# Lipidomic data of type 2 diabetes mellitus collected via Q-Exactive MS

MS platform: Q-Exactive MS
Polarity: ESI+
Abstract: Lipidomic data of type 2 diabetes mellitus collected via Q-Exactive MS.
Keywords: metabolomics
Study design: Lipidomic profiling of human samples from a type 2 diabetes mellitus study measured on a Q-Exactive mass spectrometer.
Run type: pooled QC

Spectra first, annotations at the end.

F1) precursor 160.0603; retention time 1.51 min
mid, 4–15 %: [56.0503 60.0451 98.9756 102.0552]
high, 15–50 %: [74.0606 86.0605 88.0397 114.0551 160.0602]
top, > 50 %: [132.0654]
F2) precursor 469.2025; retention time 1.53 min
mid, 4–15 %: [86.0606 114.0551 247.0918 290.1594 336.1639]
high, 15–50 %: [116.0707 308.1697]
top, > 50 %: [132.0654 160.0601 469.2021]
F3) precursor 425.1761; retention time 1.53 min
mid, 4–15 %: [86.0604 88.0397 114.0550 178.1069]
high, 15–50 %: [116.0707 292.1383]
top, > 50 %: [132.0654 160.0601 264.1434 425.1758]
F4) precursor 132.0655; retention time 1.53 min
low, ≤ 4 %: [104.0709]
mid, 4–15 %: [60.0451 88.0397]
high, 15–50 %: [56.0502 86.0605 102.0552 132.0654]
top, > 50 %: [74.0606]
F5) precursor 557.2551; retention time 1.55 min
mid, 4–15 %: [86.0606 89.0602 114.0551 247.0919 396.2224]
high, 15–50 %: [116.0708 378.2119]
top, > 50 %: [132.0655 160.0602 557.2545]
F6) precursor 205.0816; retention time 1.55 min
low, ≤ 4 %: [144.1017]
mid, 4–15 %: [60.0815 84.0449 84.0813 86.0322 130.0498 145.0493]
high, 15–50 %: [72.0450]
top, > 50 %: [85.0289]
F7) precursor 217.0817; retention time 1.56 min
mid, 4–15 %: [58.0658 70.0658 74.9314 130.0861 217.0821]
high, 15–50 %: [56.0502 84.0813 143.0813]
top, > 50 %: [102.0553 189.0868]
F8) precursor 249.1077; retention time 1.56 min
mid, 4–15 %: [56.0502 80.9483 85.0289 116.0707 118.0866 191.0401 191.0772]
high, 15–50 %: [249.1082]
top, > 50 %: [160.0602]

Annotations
F1 (160.0603): Composition C6H10NO4+; not identified further. Class: Carboxylic acids and derivatives.
Peak assignments: 160.0602: precursor; 132.0654: C5H10NO3+ loss of CO; 114.0551: C5H8NO2+ loss of CH2O2; 102.0552: C4H8NO2+ loss of C2H2O2; 88.0397: C3H6NO2+ loss of C3H4O2; 86.0605: C4H8NO+ loss of C2H2O3; 74.0606: C3H8NO+ loss of C3H2O3; 60.0451: C2H6NO+; 56.0503: C3H6N+
F2 (469.2025): Likely formula C18H32N2O12 ([M+H]+, ion C18H33N2O12+). Class: Carboxylic acids and derivatives.
Peak assignments: 469.2021: precursor; 160.0601: C6H10NO4+; 132.0654: C5H10NO3+; 116.0707: C5H10NO2+; 114.0551: C5H8NO2+; 86.0606: C4H8NO+
Candidates for C18H32N2O12 [M+H]+, with the chance of each: O=C(O)CN(CCN(CC(=O)O)CC(=O)OCCOCCOCCOCCO)CC(=O)O (in silico), p=7%; O=C(O)CN(CCOCCOCCOCCOCCN(CC(=O)O)CC(=O)O)CC(=O)O (in silico), p=5%; O=C(O)CN(CCN(CC(=O)OCCOCCO)CC(=O)OCCOCCO)CC(=O)O, p=4%; none of these, p=84%
F3 (425.1761): Likely formula C16H28N2O11 ([M+H]+, ion C16H29N2O11+). Class: Carboxylic acids and derivatives.
Peak assignments: 425.1758: precursor; 178.1069: C7H16NO4+; 160.0601: C6H10NO4+; 132.0654: C5H10NO3+; 116.0707: C5H10NO2+; 114.0550: C5H8NO2+; 88.0397: C3H6NO2+; 86.0604: C4H8NO+
Candidates for C16H28N2O11 [M+H]+, with the chance of each: O=C(O)CN(CCOCCOCCOCCN(CC(=O)O)CC(=O)O)CC(=O)O, p=46%; O=C(O)CN(CCN(CC(=O)O)CC(=O)OCCOCCOCCO)CC(=O)O (in silico), p=7%; none of these, p=47%
F4 (132.0655): Composition C5H10NO3+; not identified further.
Peak assignments: 132.0654: precursor; 102.0552: C4H8NO2+ loss of CH2O; 88.0397: C3H6NO2+ loss of C2H4O; 86.0605: C4H8NO+ loss of CH2O2; 74.0606: C3H8NO+ loss of C2H2O2; 60.0451: C2H6NO+ loss of C3H4O2; 56.0502: C3H6N+ loss of C2H4O3
F5 (557.2551): Likely formula C22H40N2O14 ([M+H]+, ion C22H41N2O14+). Class: Carboxylic acids and derivatives.
Peak assignments: 557.2545: precursor; 396.2224: C17H34NO9+; 378.2119: C17H32NO8+; 160.0602: C6H10NO4+; 132.0655: C5H10NO3+; 116.0708: C5H10NO2+; 114.0551: C5H8NO2+; 89.0602: C4H9O2+; 86.0606: C4H8NO+
F6 (205.0816): Likely formula C7H12N2O5 ([M+H]+, ion C7H13N2O5+).
Peak assignments: 145.0493: C6H9O4+ loss of CH4N2O; 130.0498: C5H8NO3+ loss of C2H5NO2; 85.0289: C4H5O2+; 84.0813: C5H10N+; 84.0449: C4H6NO+; 72.0450: C3H6NO+; 60.0815: C3H10N+
F7 (217.0817): Composition C8H13N2O5+; not identified further.
Peak assignments: 217.0821: precursor; 189.0868: C7H13N2O4+ loss of CO; 143.0813: C6H11N2O2+ loss of C2H2O3; 130.0861: C6H12NO2+ loss of C2HNO3; 102.0553: C4H8NO2+; 84.0813: C5H10N+; 70.0658: C4H8N+; 58.0658: C3H8N+; 56.0502: C3H6N+
Candidates, with the chance of each: Ethylenediaminetriacetic acid, O=C(O)CNCCN(CC(=O)O)CC(=O)O as [M+H-H2O]+, p=15%; 2-[4-(carboxymethyl)-3-oxopiperazin-1-yl]acetic acid, O=C(O)CN1CCN(CC(=O)O)C(=O)C1 as [M+H]+, p=4%; none of these, p=81%
F8 (249.1077): Likely formula C9H16N2O6 ([M+H]+, ion C9H17N2O6+). Class: Carboxylic acids and derivatives.
Peak assignments: 249.1082: precursor; 160.0602: C6H10NO4+ loss of C3H7NO2; 118.0866: C5H12NO2+; 116.0707: C5H10NO2+; 85.0289: C4H5O2+; 56.0502: C3H6N+
Candidates for C9H16N2O6 [M+H]+, with the chance of each: 2-[2-[bis(carboxymethyl)amino]ethyl-methylamino]acetic acid, CN(CCN(CC(=O)O)CC(=O)O)CC(=O)O, p=12%; CC(NCCNC(CC(=O)O)C(=O)O)C(=O)O (in silico), p=4%; none of these, p=84%
